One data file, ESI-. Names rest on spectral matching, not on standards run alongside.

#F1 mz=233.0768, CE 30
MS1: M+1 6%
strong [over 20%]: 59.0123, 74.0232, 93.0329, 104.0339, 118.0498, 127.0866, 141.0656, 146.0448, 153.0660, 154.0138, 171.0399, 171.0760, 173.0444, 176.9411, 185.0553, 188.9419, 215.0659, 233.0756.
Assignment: Ion C8H13N2O6-, likely [M-H]- of C8H14N2O6; structure open. Estimated probability 0.99. Retention time: 573 s.
Ranked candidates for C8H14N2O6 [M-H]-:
- aspartylthreonine, CC(O)C(NC(=O)C(N)CC(=O)O)C(=O)O 0.11
- H-glu-ser-oh, NC(CCC(=O)O)C(=O)NC(CO)C(=O)O 0.06
- none of these 0.83

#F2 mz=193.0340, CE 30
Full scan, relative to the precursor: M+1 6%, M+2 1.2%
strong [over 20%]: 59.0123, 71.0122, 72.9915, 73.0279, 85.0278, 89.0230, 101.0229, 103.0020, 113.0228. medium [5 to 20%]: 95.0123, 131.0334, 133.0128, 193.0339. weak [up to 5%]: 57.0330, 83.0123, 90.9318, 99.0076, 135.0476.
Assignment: Composition C6H9O7-; not identified further. Estimated probability 1.00. Retention time: 573 s.

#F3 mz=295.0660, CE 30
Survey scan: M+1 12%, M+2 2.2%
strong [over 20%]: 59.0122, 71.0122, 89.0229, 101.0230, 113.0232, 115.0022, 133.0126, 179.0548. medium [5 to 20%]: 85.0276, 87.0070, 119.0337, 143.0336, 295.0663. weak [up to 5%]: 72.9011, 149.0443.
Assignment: Composition C10H15O10-; not identified further. Estimated probability 1.00. Retention time: 573 s.

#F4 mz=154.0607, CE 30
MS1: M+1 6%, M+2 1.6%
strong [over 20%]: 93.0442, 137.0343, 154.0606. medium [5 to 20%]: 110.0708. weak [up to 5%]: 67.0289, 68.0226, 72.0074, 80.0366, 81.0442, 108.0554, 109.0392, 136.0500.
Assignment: Neutral formula C6H9N3O2 ([M-H]-); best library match histidine, SMILES NC(Cc1cnc[nH]1)C(=O)O. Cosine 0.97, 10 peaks. Retention time: 573 s.

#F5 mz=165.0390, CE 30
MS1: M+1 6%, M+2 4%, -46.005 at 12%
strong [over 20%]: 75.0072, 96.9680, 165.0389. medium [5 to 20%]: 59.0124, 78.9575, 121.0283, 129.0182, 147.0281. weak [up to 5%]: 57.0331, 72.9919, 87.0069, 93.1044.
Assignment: Composition C5H9O6-; not identified further. Estimated probability 0.99. Retention time: 573 s.

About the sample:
Mass spectrometer: Thermo Q Exactive Plus Orbitrap
Preparation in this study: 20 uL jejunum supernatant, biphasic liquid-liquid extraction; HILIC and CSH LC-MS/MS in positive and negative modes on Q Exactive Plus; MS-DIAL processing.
Method: HILIC, negative mode
Run type: pooled QC
This injection: material: Jejunum
Study: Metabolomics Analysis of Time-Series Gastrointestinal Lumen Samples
